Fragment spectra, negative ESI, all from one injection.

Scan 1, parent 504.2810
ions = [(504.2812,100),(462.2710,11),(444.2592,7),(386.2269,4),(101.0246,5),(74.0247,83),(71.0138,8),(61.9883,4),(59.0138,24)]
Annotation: C24H42NO10-; most likely C24H43NO10 as [M-H]-. No structure assigned. CE 27.5.
Assigned peaks: 59.0138 C2H3O2- | 71.0138 C3H3O2- | 74.0247 C2H4NO2- | 101.0246 C4H5O3- | 462.2710 C22H40NO9- loss of C2H2O | 504.2812 precursor

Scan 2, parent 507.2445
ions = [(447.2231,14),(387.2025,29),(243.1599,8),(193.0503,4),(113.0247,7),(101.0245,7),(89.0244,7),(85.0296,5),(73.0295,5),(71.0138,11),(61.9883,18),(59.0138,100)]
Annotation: The ion is C23H39O12-. CE 27.5.
Assigned peaks: 59.0138 C2H3O2- | 71.0138 C3H3O2- | 73.0295 C3H5O2- | 85.0296 C4H5O2- | 89.0244 C3H5O3- | 101.0245 C4H5O3- | 113.0247 C5H5O3- | 193.0503 C10H9O4- | 243.1599 C13H23O4- | 387.2025 C19H31O8-

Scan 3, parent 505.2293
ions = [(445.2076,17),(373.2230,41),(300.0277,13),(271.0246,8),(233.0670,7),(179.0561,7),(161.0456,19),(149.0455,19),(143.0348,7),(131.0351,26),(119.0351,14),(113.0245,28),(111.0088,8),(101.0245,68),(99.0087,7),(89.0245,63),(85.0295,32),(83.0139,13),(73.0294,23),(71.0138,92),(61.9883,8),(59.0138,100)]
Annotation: The ion is C23H37O12-. CE 27.5.
Ranked candidates for C21H34O10 [M+CH3COO]-: CC1(C)C2C=C(COC3OC(COC4OCC(O)(CO)C4O)C(O)C(O)C3O)CC1C2 (10%) | other (90%)
Assigned peaks: 59.0138 C2H3O2- | 71.0138 C3H3O2- | 73.0294 C3H5O2- | 83.0139 C4H3O2- | 85.0295 C4H5O2- | 89.0245 C3H5O3- | 99.0087 C4H3O3- | 101.0245 C4H5O3- | 111.0088 C5H3O3- | 113.0245 C5H5O3- | 119.0351 C4H7O4- | 131.0351 C5H7O4- | 143.0348 C6H7O4- | 149.0455 C5H9O5- | 161.0456 C6H9O5- | 179.0561 C6H11O6- | 233.0670 C9H13O7- | 373.2230 C19H33O7- | 445.2076 C21H33O10- loss of C2H4O2

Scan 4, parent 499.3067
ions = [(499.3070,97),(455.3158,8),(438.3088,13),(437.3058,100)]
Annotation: C30H43O6-; most likely C30H44O6 as [M-H]-. No structure assigned. Likely class: Prenol lipids. CE 27.5.
Assigned peaks: 437.3058 C29H41O3- loss of CH2O3 | 499.3070 precursor

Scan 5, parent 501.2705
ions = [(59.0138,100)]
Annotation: The ion is best explained as C25H41O10-. CE 27.5.
Assigned peaks: 59.0138 C2H3O2-

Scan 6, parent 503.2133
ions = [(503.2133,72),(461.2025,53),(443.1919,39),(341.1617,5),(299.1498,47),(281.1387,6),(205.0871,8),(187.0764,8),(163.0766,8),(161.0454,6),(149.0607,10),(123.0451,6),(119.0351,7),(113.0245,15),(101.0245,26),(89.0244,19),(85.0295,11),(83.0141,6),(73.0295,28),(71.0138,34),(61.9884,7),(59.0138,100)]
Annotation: The ion is C23H35O12-. CE 27.5.
Assigned peaks: 59.0138 C2H3O2- | 71.0138 C3H3O2- | 73.0295 C3H5O2- | 83.0141 C4H3O2- | 85.0295 C4H5O2- | 89.0244 C3H5O3- | 101.0245 C4H5O3- | 113.0245 C5H5O3- | 119.0351 C4H7O4- | 123.0451 C7H7O2- | 149.0607 C9H9O2- | 161.0454 C6H9O5- | 163.0766 C10H11O2- | 187.0764 C12H11O2- | 205.0871 C12H13O3- | 299.1498 C15H23O6- | 341.1617 C17H25O7- | 443.1919 C21H31O10- loss of C2H4O2 | 461.2025 C21H33O11- loss of C2H2O | 503.2133 precursor

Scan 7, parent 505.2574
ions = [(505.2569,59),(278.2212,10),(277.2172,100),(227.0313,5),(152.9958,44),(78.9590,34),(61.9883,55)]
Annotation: Level 3: LPG 18:3 | C24H43O9P | [M-H]-. CE 27.5.
Assigned peaks: 78.9590 O3P- | 152.9958 C3H6O5P- | 277.2172 C18H29O2- | 505.2569 precursor

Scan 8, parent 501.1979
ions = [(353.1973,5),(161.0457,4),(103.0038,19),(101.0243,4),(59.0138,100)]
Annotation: Tentative composition C23H33O12-. CE 27.5.
Assigned peaks: 59.0138 C2H3O2- | 101.0243 C4H5O3- | 103.0038 C3H3O4- | 161.0457 C6H9O5- | 353.1973 C19H29O6-

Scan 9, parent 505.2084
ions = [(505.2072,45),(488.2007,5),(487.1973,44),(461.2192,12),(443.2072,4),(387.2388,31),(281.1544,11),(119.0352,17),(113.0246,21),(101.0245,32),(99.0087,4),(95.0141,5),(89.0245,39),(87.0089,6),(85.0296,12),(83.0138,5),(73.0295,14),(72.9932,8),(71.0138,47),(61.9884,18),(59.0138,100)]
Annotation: Tentative composition C26H33O10-. CE 27.5.
Assigned peaks: 59.0138 C2H3O2- | 71.0138 C3H3O2- | 72.9932 C2HO3- | 73.0295 C3H5O2- | 83.0138 C4H3O2- | 85.0296 C4H5O2- | 87.0089 C3H3O3- | 89.0245 C3H5O3- | 95.0141 C5H3O2- | 99.0087 C4H3O3- | 101.0245 C4H5O3- | 113.0246 C5H5O3- | 119.0352 C4H7O4- | 443.2072 C25H31O7- loss of CH2O3 | 461.2192 C25H33O8- loss of CO2 | 487.1973 C26H31O9- loss of H2O | 505.2072 precursor

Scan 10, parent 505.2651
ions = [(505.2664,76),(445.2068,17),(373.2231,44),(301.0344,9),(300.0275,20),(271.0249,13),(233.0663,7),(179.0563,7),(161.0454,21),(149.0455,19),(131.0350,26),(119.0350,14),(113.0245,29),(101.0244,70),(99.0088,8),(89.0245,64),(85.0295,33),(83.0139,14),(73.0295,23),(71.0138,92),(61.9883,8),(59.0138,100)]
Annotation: The ion is C24H41O11-. CE 27.5.
Assigned peaks: 59.0138 C2H3O2- | 71.0138 C3H3O2- | 73.0295 C3H5O2- | 83.0139 C4H3O2- | 85.0295 C4H5O2- | 89.0245 C3H5O3- | 99.0088 C4H3O3- | 101.0244 C4H5O3- | 113.0245 C5H5O3- | 119.0350 C4H7O4- | 131.0350 C5H7O4- | 149.0455 C5H9O5- | 161.0454 C6H9O5- | 179.0563 C6H11O6- | 373.2231 C19H33O7- | 505.2664 precursor

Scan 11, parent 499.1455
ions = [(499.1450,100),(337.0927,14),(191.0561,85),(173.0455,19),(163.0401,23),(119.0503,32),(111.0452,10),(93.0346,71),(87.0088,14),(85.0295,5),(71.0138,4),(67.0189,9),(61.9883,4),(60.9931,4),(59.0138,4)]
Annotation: C22H27O13-; most likely C22H28O13 as [M-H]-. No structure assigned. CE 27.5.
Assigned peaks: 59.0138 C2H3O2- | 60.9931 CHO3- | 67.0189 C4H3O- | 71.0138 C3H3O2- | 85.0295 C4H5O2- | 87.0088 C3H3O3- | 93.0346 C6H5O- | 111.0452 C6H7O2- | 119.0503 C8H7O- | 163.0401 C9H7O3- | 173.0455 C7H9O5- | 191.0561 C7H11O6- | 337.0927 C16H17O8- | 499.1450 precursor

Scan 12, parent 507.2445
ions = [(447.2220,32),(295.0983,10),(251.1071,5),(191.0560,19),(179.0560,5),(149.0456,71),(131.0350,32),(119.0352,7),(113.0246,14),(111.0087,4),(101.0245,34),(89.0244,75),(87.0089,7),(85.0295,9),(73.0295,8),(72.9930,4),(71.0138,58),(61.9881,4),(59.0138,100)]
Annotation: C23H39O12-; most likely C21H36O10 as [M+CH3COO]-. No structure assigned. Likely class: Prenol lipids. CE 27.5.
Assigned peaks: 59.0138 C2H3O2- | 71.0138 C3H3O2- | 72.9930 C2HO3- | 73.0295 C3H5O2- | 85.0295 C4H5O2- | 87.0089 C3H3O3- | 89.0244 C3H5O3- | 101.0245 C4H5O3- | 111.0087 C5H3O3- | 113.0246 C5H5O3- | 119.0352 C4H7O4- | 131.0350 C5H7O4- | 149.0456 C5H9O5- | 179.0560 C6H11O6- | 191.0560 C7H11O6-

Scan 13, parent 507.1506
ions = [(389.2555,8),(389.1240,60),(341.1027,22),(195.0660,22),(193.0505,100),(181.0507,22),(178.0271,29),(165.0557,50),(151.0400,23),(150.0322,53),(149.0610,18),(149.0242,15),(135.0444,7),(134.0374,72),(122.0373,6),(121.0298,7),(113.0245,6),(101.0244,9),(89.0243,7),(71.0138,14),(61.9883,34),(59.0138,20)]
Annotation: The ion is C24H27O12-. CE 27.5.
Assigned peaks: 59.0138 C2H3O2- | 71.0138 C3H3O2- | 89.0243 C3H5O3- | 101.0244 C4H5O3- | 113.0245 C5H5O3- | 121.0298 C7H5O2- | 134.0374 C8H6O2-• | 149.0242 C8H5O3- | 149.0610 C9H9O2- | 150.0322 C8H6O3-• | 151.0400 C8H7O3- | 165.0557 C9H9O3- | 178.0271 C9H6O4-• | 181.0507 C9H9O4- | 193.0505 C10H9O4- | 195.0660 C10H11O4- | 389.1240 C20H21O8-

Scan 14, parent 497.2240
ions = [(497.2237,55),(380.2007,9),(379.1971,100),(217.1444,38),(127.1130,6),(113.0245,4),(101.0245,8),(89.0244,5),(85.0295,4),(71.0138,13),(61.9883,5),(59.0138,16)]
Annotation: Precursor ion composition C21H37O13-; no structure assigned. CE 27.5.
Assigned peaks: 59.0138 C2H3O2- | 71.0138 C3H3O2- | 85.0295 C4H5O2- | 89.0244 C3H5O3- | 101.0245 C4H5O3- | 113.0245 C5H5O3- | 127.1130 C8H15O- | 217.1444 C11H21O4- | 379.1971 C17H31O9- | 497.2237 precursor

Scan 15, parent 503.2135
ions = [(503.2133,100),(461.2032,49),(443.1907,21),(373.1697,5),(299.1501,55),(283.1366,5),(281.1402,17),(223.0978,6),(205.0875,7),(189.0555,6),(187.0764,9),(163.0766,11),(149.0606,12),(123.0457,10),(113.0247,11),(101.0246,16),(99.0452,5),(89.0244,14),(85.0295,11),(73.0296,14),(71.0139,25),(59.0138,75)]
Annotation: The ion is C23H35O12-. CE 27.5.
Assigned peaks: 59.0138 C2H3O2- | 71.0139 C3H3O2- | 73.0296 C3H5O2- | 85.0295 C4H5O2- | 89.0244 C3H5O3- | 99.0452 C5H7O2- | 101.0246 C4H5O3- | 113.0247 C5H5O3- | 123.0457 C7H7O2- | 149.0606 C9H9O2- | 163.0766 C10H11O2- | 187.0764 C12H11O2- | 189.0555 C11H9O3- | 205.0875 C12H13O3- | 223.0978 C12H15O4- | 281.1402 C15H21O5- | 299.1501 C15H23O6- | 461.2032 C21H33O11- loss of C2H2O | 503.2133 precursor

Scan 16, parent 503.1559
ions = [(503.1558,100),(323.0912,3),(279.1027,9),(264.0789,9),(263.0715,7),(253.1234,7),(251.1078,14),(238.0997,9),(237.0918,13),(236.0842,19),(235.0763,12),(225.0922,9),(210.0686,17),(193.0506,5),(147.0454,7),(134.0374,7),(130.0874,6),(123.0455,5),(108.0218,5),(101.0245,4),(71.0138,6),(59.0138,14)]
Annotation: C25H27O11-; most likely C25H28O11 as [M-H]-. No structure assigned. CE 27.5.
Assigned peaks: 59.0138 C2H3O2- | 71.0138 C3H3O2- | 101.0245 C4H5O3- | 108.0218 C6H4O2-• | 123.0455 C7H7O2- | 134.0374 C8H6O2-• | 147.0454 C9H7O2- | 193.0506 C10H9O4- | 210.0686 C14H10O2-• | 225.0922 C15H13O2- | 235.0763 C16H11O2- | 236.0842 C16H12O2-• | 238.0997 C16H14O2-• | 251.1078 C17H15O2- | 253.1234 C17H17O2- | 263.0715 C17H11O3- | 279.1027 C18H15O3- | 503.1558 precursor

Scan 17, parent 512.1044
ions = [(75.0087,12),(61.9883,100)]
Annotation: Formula only (level 4): ion C21H22NO14-; adduct uncertain. CE 27.5.
Assigned peaks: 75.0087 C2H3O3-

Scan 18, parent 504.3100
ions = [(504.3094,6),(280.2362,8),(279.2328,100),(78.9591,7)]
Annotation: C25H47NO7P-; most likely C25H48NO7P as [M-H]-. No structure assigned. Likely class: Glycerophospholipids. CE 27.5.
Ranked candidates for C25H48NO7P [M-H]-: CCCCCC=CCC=CCCCCCCCC(=O)OCC(O)COP(=O)(O)OCCN(C)C (in silico) (13%) | CCCCCC=CCC=CCCCCCCCC(=O)OC(CO)COP(=O)(O)OCCN(C)C (13%) | other (74%)
Assigned peaks: 78.9591 O3P- | 279.2328 C18H31O2- | 504.3094 precursor

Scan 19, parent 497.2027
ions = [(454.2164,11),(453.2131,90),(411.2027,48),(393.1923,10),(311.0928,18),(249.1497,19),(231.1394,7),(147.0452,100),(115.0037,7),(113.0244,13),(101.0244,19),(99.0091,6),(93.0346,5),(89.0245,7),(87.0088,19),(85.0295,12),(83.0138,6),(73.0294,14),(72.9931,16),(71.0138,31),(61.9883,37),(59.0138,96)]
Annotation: The ion is C24H33O11-. Likely class: Prenol lipids. CE 27.5.
Assigned peaks: 59.0138 C2H3O2- | 71.0138 C3H3O2- | 72.9931 C2HO3- | 73.0294 C3H5O2- | 83.0138 C4H3O2- | 85.0295 C4H5O2- | 87.0088 C3H3O3- | 89.0245 C3H5O3- | 93.0346 C6H5O- | 99.0091 C4H3O3- | 101.0244 C4H5O3- | 113.0244 C5H5O3- | 115.0037 C4H3O4- | 147.0452 C9H7O2- | 231.1394 C15H19O2- | 249.1497 C15H21O3- | 393.1923 C21H29O7- | 411.2027 C21H31O8- loss of C3H2O3 | 453.2131 C23H33O9- loss of CO2

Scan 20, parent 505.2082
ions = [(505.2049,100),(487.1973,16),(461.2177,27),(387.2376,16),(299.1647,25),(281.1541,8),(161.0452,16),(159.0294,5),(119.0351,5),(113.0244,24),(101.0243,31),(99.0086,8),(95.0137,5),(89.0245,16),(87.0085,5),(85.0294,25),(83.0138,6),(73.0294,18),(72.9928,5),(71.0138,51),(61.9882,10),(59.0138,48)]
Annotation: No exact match. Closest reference: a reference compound, CC(CCC1C(C(=O)O)=CC(=O)CC1(C)C)OC1OC(CO)C(O)C(O)C1O ([M-H]- 401.1817), shifted by +104.0262 (+C7H4O). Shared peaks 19, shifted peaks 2. That gives C26H34O10 ([M-H]-). Treat the relationship as a lead only. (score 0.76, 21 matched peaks). CE 27.5.
Assigned peaks: 59.0138 C2H3O2- | 71.0138 C3H3O2- | 72.9928 C2HO3- | 73.0294 C3H5O2- | 83.0138 C4H3O2- | 85.0294 C4H5O2- | 87.0085 C3H3O3- | 89.0245 C3H5O3- | 95.0137 C5H3O2- | 99.0086 C4H3O3- | 101.0243 C4H5O3- | 113.0244 C5H5O3- | 119.0351 C4H7O4- | 161.0452 C6H9O5- | 505.2049 precursor

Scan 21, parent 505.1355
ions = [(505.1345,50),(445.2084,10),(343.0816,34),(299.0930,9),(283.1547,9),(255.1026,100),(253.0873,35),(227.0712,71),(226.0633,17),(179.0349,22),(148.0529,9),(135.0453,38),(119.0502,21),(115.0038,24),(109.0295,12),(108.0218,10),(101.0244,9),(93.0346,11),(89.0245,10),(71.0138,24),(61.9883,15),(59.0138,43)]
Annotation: The ion is C24H25O12-. CE 27.5.
Assigned peaks: 59.0138 C2H3O2- | 71.0138 C3H3O2- | 89.0245 C3H5O3- | 93.0346 C6H5O- | 101.0244 C4H5O3- | 108.0218 C6H4O2-• | 109.0295 C6H5O2- | 115.0038 C4H3O4- | 119.0502 C8H7O- | 135.0453 C8H7O2- | 179.0349 C9H7O4- | 226.0633 C14H10O3-• | 227.0712 C14H11O3- | 253.0873 C16H13O3- | 255.1026 C16H15O3- | 299.0930 C17H15O5- | 505.1345 precursor

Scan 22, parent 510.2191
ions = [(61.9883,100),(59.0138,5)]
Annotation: Formula only (level 4): ion C21H36NO13-; adduct uncertain. CE 27.5.
Assigned peaks: 59.0138 C2H3O2-

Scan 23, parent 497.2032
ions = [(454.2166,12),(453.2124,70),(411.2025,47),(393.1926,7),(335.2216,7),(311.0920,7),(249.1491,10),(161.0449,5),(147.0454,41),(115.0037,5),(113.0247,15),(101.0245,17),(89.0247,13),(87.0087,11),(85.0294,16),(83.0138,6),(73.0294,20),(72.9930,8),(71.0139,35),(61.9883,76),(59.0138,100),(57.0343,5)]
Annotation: The ion is C24H33O11-. Likely class: Prenol lipids. CE 27.5.
Assigned peaks: 57.0343 C3H5O- | 59.0138 C2H3O2- | 71.0139 C3H3O2- | 72.9930 C2HO3- | 73.0294 C3H5O2- | 83.0138 C4H3O2- | 85.0294 C4H5O2- | 87.0087 C3H3O3- | 89.0247 C3H5O3- | 101.0245 C4H5O3- | 113.0247 C5H5O3- | 115.0037 C4H3O4- | 147.0454 C9H7O2- | 393.1926 C21H29O7- | 411.2025 C21H31O8- loss of C3H2O3

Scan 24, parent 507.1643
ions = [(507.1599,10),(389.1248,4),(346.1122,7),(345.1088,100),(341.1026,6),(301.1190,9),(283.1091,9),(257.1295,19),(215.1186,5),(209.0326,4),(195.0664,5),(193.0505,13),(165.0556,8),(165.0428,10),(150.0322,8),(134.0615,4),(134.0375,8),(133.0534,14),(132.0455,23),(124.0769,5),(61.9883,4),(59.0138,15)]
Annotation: C23H27N2O11-; most likely C23H28N2O11 as [M-H]-. No structure assigned. CE 27.5.
Assigned peaks: 59.0138 C2H3O2- | 124.0769 C7H10NO- | 132.0455 C8H6NO- | 133.0534 C8H7NO-• | 134.0615 C8H8NO- | 165.0556 C9H9O3- | 193.0505 C10H9O4- | 195.0664 C10H11O4- | 257.1295 C15H17N2O2- | 283.1091 C16H15N2O3- | 345.1088 C14H19NO9-• | 389.1248 C20H21O8- | 507.1599 precursor

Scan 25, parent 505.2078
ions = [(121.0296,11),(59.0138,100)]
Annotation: The ion is C26H33O10-. CE 27.5.
Assigned peaks: 59.0138 C2H3O2- | 121.0296 C7H5O2-

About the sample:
Species named by the depositors: Euonymus alatus
Mass spectrometer: Q Exactive
Dataset: Reference metabolome of Euonymus alatus, several tissues, redundant spectra removed
